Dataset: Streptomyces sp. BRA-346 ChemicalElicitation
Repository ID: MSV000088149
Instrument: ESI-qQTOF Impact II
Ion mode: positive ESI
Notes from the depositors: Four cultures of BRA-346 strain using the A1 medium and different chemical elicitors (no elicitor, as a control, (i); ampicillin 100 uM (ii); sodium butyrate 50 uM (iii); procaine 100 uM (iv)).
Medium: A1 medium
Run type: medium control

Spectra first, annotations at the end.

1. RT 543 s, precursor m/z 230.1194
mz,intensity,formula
57.069,6,C4H9+
59.990,4,CH2NS+
116.052,100,C5H10NS+
117.057,5,
118.047,2,
172.115,38,C9H18NS+
173.120,3,
174.057,19,C7H12NO2S+
187.036,3,
230.120,97,C11H20NO2S+ (precursor)
2. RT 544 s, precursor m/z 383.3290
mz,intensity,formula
81.069,30,C6H9+
91.053,22,C7H7+
93.069,24,C7H9+
95.085,44,C7H11+
105.069,46,C8H9+
107.085,29,C8H11+
109.100,36,C8H13+
121.101,18,C9H13+
131.085,20,C10H11+
133.100,52,C10H13+
145.101,36,C11H13+
147.114,17,
151.111,17,C10H15O+
157.101,29,C12H13+
159.116,33,C12H15+
175.110,16,C12H15O+
365.319,50,C27H41+
383.328,100,C27H43O+ (precursor)
3. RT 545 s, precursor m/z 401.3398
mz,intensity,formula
81.069,16,C6H9+
91.053,15,C7H7+
93.070,14,C7H9+
95.085,21,C7H11+
105.069,23,C8H9+
107.085,18,C8H11+
131.084,12,C10H11+
133.100,23,C10H13+
145.100,21,C11H13+
147.116,24,C11H15+
159.115,31,C12H15+
161.132,12,C12H17+
213.162,15,C16H21+
255.208,38,C19H27+
273.220,53,C19H29O+
383.328,81,C27H43O+
384.333,18,
401.339,100,C27H45O2+ (precursor)
4. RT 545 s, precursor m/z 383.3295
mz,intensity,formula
67.054,15,C5H7+
81.069,28,C6H9+
91.053,21,C7H7+
93.069,30,C7H9+
95.085,35,C7H11+
105.069,21,C8H9+
107.086,22,C8H11+
109.100,15,C8H13+
119.084,12,C9H11+
131.085,17,C10H11+
133.100,15,C10H13+
145.101,32,C11H13+
157.102,12,
159.116,25,C12H15+
161.134,12,
213.162,16,C16H21+
255.210,15,C19H27+
383.329,100,C27H43O+ (precursor)
5. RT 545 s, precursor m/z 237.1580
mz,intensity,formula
65.039,2,
72.080,5,C4H10N+
92.049,19,C6H6N+
100.111,76,C6H14N+
101.112,3,
110.059,7,
120.044,100,
121.047,6,
140.051,1,
164.070,37,C9H10NO2+
165.072,3,
174.084,1,
237.158,2,C13H21N2O2+ (precursor)
6. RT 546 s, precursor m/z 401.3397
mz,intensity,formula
81.069,18,C6H9+
91.054,36,C7H7+
93.070,16,C7H9+
95.085,28,C7H11+
105.069,21,C8H9+
107.085,23,C8H11+
133.100,37,C10H13+
145.100,25,C11H13+
147.116,23,C11H15+
159.116,26,C12H15+
176.070,16,
213.163,17,C16H21+
255.209,44,C19H27+
273.220,56,C19H29O+
351.133,26,
383.329,83,C27H43O+
384.333,22,
401.339,100,C27H45O2+ (precursor)
7. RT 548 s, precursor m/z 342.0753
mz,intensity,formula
69.070,6,
95.086,3,
116.070,8,
119.992,3,
120.044,3,
122.999,3,C7H4Cl+
137.131,2,
158.975,100,C7H5Cl2+
159.978,3,
160.972,35,
172.955,4,C7H3Cl2O+
174.957,2,
186.970,2,C8H5Cl2O+
204.981,3,C8H7Cl2O2+
240.192,6,
283.201,3,
342.075,44,C15H18Cl2N3O2+ (precursor)
8. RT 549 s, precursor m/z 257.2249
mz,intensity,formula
79.053,19,C6H7+
81.069,35,C6H9+
91.054,39,C7H7+
93.069,29,C7H9+
95.085,49,C7H11+
105.069,36,C8H9+
107.085,23,C8H11+
109.100,23,C8H13+
119.085,23,C9H11+
121.101,23,C9H13+
123.115,11,C9H15+
135.116,20,C10H15+
147.116,56,C11H15+
149.132,21,C11H17+
161.131,49,C12H17+
175.146,32,C13H19+
201.161,15,
257.224,100,C19H29+ (precursor)
9. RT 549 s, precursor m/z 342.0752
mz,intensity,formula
69.070,8,C5H9+
70.039,3,
87.081,1,C5H11O+
98.999,1,
119.995,2,
129.060,1,
158.975,100,C7H5Cl2+
159.977,6,
160.972,42,
172.955,7,C7H3Cl2O+
174.952,4,
179.143,1,
186.971,4,C8H5Cl2O+
188.965,1,
204.981,5,C8H7Cl2O2+
206.982,2,
259.026,2,C12H13Cl2O2+
342.075,53,C15H18Cl2N3O2+ (precursor)
10. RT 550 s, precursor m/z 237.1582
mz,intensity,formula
65.038,3,
72.081,4,C4H10N+
92.049,21,C6H6N+
100.111,89,C6H14N+
101.115,4,
110.060,3,
120.044,100,
121.047,6,
163.085,2,
164.069,35,C9H10NO2+
165.077,2,
206.080,1,
11. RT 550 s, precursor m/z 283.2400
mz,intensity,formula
79.054,7,C6H7+
81.069,6,C6H9+
91.053,14,C7H7+
93.071,10,
95.085,13,C7H11+
105.069,22,C8H9+
107.084,12,C8H11+
119.084,11,C9H11+
131.084,8,C10H11+
133.099,8,C10H13+
143.084,5,C11H11+
145.102,9,
147.117,9,C11H15+
173.130,23,C13H17+
175.147,16,C13H19+
189.159,5,
201.167,11,
283.241,100,C21H31+ (precursor)
12. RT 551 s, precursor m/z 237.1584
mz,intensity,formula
65.038,2,
72.081,2,C4H10N+
92.049,27,C6H6N+
93.054,2,
100.111,79,C6H14N+
101.115,4,
109.100,1,
110.060,5,
120.044,100,
121.045,4,
163.089,2,
164.069,32,C9H10NO2+
165.074,2,
205.076,1,
237.159,2,C13H21N2O2+ (precursor)
13. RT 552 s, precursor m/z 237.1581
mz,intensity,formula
44.050,1,
72.081,4,C4H10N+
92.049,22,C6H6N+
100.111,74,C6H14N+
101.112,2,
110.059,4,
120.043,100,
121.047,4,
163.084,1,
164.070,39,C9H10NO2+
165.074,2,
237.158,3,C13H21N2O2+ (precursor)
14. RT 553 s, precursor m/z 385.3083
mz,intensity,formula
93.069,5,C7H9+
95.085,7,C7H11+
105.069,6,C8H9+
107.084,5,C8H11+
113.095,5,C7H13O+
119.085,7,C9H11+
131.084,4,C10H11+
133.100,4,C10H13+
145.100,13,C11H13+
159.116,9,C12H15+
199.146,4,C15H19+
213.163,4,C16H21+
227.178,5,C17H23+
239.179,7,C18H23+
257.189,5,C18H25O+
367.298,100,C26H39O+
368.301,23,
385.308,10,C26H41O2+ (precursor)
15. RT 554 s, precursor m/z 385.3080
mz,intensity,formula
91.054,5,C7H7+
93.070,6,C7H9+
95.086,6,C7H11+
105.070,8,C8H9+
107.085,7,C8H11+
109.101,6,C8H13+
113.096,8,C7H13O+
119.085,9,C9H11+
121.101,6,C9H13+
133.100,6,C10H13+
145.100,13,C11H13+
147.116,7,C11H15+
159.116,9,C12H15+
239.178,8,C18H23+
257.188,7,C18H25O+
367.298,100,C26H39O+
368.300,23,
385.310,10,C26H41O2+ (precursor)
16. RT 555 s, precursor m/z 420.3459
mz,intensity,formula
72.043,3,C3H6NO+
81.069,3,
93.071,5,C7H9+
95.085,3,C7H11+
105.069,4,C8H9+
107.085,6,C8H11+
119.085,8,
121.100,5,
128.107,13,C7H14NO+
133.101,5,C10H13+
135.116,5,C10H15+
147.115,5,C11H15+
159.115,3,C12H15+
384.324,100,C26H42NO+
385.327,22,
402.335,32,
403.339,7,
420.346,10,C26H46NO3+ (precursor)
17. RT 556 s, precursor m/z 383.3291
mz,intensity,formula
81.069,16,C6H9+
91.054,20,C7H7+
93.069,16,C7H9+
95.085,19,C7H11+
105.069,30,C8H9+
107.084,32,C8H11+
109.100,15,C8H13+
113.094,15,C7H13O+
119.085,26,C9H11+
133.100,15,C10H13+
145.101,27,C11H13+
147.116,19,C11H15+
159.116,29,C12H15+
171.115,12,C13H15+
185.131,15,C14H17+
349.288,20,C26H37+
367.297,100,C26H39O+
383.328,53,C27H43O+ (precursor)
18. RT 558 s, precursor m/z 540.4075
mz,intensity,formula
57.033,8,C3H5O+
59.049,3,
97.063,2,
99.080,19,C6H11O+
100.112,2,
101.095,2,
115.074,9,C6H11O2+
117.091,5,C6H13O2+
157.121,100,C9H17O2+
158.125,6,
175.131,5,C9H19O3+
215.163,21,C12H23O3+
216.167,2,
233.173,4,
273.205,2,
291.219,2,
523.384,10,C27H55O9+
540.409,14,C27H58NO9+ (precursor)
19. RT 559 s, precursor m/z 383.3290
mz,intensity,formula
81.070,3,
91.054,4,
95.085,5,C7H11+
105.070,5,C8H9+
109.101,4,C8H13+
119.085,3,
131.085,4,
143.085,4,
145.100,9,C11H13+
157.100,4,
159.116,5,C12H15+
171.116,4,
227.179,4,
239.179,14,C18H23+
365.319,100,C27H41+
366.322,23,
367.299,4,C26H39O+
383.329,11,C27H43O+ (precursor)
20. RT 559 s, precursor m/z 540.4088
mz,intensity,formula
57.033,7,C3H5O+
59.048,2,
81.070,2,
89.060,1,
99.080,15,C6H11O+
100.111,3,
101.094,1,
115.074,7,C6H11O2+
117.090,7,C6H13O2+
157.121,100,C9H17O2+
158.126,4,
175.133,6,C9H19O3+
215.163,22,C12H23O3+
233.172,5,C12H25O4+
251.182,2,
273.204,6,C15H29O4+
523.383,8,C27H55O9+
540.406,15,C27H58NO9+ (precursor)

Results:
1 (230.1194): Ion C11H20NO2S+; neutral C11H19NO2S, RDBE 3; structure open.
2 (383.3290): Ion formula C27H43O+; adduct and structure open. Likely class: Steroids and steroid derivatives.
3 (401.3398): Ion formula C27H45O2+; adduct and structure open. Likely class: Steroids and steroid derivatives.
4 (383.3295): Ion formula C27H43O+; adduct and structure open. Likely class: Steroids and steroid derivatives.
5 (237.1580): [M+H]+, C13H20N2O2, CCN(CC)CCOC(=O)c1ccc(N)cc1, Procaine [level 2] Stereochemistry is not determined. Compound class: Benzenoids / Benzene and substituted derivatives.
6 (401.3397): Ion formula C27H45O2+; adduct and structure open. Likely class: Steroids and steroid derivatives.
7 (342.0753): [M+H]+, C15H17Cl2N3O2, c1cc(C2(Cn3cncn3)OCC(CCC)O2)c(Cl)cc1Cl, Propiconazole [level 2]. Belongs to Benzenoids > Benzene and substituted derivatives.
8 (257.2249): Ion formula C19H29+; adduct and structure open. Likely class: Steroids and steroid derivatives.
Possible structures (probability): 0.17 Androstane-3,17-diol, CC12CCC3C(CCC4CC(O)CCC43C)C1CCC2O as [M+H-2H2O]+ | 0.09 CC12CCCC1C1CC=C3CC(O)CCC3(C)C1CC2 as [M+H-H2O]+ | 0.09 CC12CCCC=C1CCC1C2CCC2(C)C(O)CCC12 as [M+H-H2O]+ | 0.65 not listed
9 (342.0752): [M+H]+ of Propiconazole (C15H17Cl2N3O2); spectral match. CCCC1COC(Cn2cncn2)(c2ccc(Cl)cc2Cl)O1. Class: Benzene and substituted derivatives.
10 (237.1582): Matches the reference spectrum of Procaine. Formula C13H20N2O2, ion [M+H]+, structure CCN(CC)CCOC(=O)c1ccc(N)cc1. Class: Benzene and substituted derivatives.
11 (283.2400): Ion formula C21H31+; adduct and structure open.
Possible structures for C21H34O2 [M+H-2H2O]+ (probability): 0.15 C=CC1CCC2C3C(O)CC4CC(O)CCC4(C)C3CCC12C | 0.09 C=CC1CCC2C3CCC4CC(O)CCC4(C)C3CC(O)C12C | 0.76 not listed
12 (237.1584): [M+H]+ of Procaine (C13H20N2O2); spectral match. c1cc(C(=O)OCCN(CC)CC)ccc1N. Belongs to Benzenoids > Benzene and substituted derivatives.
13 (237.1581): [M+H]+ of Procaine (C13H20N2O2); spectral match. CCN(CC)CCOC(=O)c1ccc(N)cc1. (Benzene and substituted derivatives)
14 (385.3083): Ion formula C26H41O2+; adduct and structure open. Likely class: Steroids and steroid derivatives.
15 (385.3080): Ion formula C26H41O2+; adduct and structure open. Likely class: Steroids and steroid derivatives.
16 (420.3459): [M+H]+ of C26H45NO3; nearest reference CC(CCC(=O)N(C)C)C1CCC2C3CCC4CC(O)CCC4(C)C3CC(O)C12C, or a close isomer. Ambiguous: CC(CCC(=O)N(C)C)C1CCC2C3C(O)CC4CC(O)CCC4(C)C3CCC12C fits too.
17 (383.3291): Ion formula C27H43O+; adduct and structure open. Likely class: Steroids and steroid derivatives.
18 (540.4075): C27H58NO9+; most likely C27H54O9 as [M+NH4]+. No structure assigned. Likely class: Organooxygen compounds.
Possible structures for C27H54O9 [M+NH4]+ (probability): 0.14 C=CCOCC(C)OCC(C)OCC(C)OCC(C)OCC(C)OCC(C)OCC(C)OCC(C)O (in silico) | 0.09 C=CCOC(C)COC(C)COC(C)COC(C)COC(C)COC(C)COC(C)COC(C)CO (in silico) | 0.77 not listed
19 (383.3290): C27H43O+; most likely C27H46O3 as [M+H-2H2O]+. No structure assigned. Likely class: Steroids and steroid derivatives.
20 (540.4088): C27H58NO9+; most likely C27H54O9 as [M+NH4]+. No structure assigned. Likely class: Organooxygen compounds.
Possible structures for C27H54O9 [M+NH4]+ (probability): 0.14 C=CCOCC(C)OCC(C)OCC(C)OCC(C)OCC(C)OCC(C)OCC(C)OCC(C)O (in silico) | 0.09 C=CCOC(C)COC(C)COC(C)COC(C)COC(C)COC(C)COC(C)COC(C)CO (in silico) | 0.77 not listed
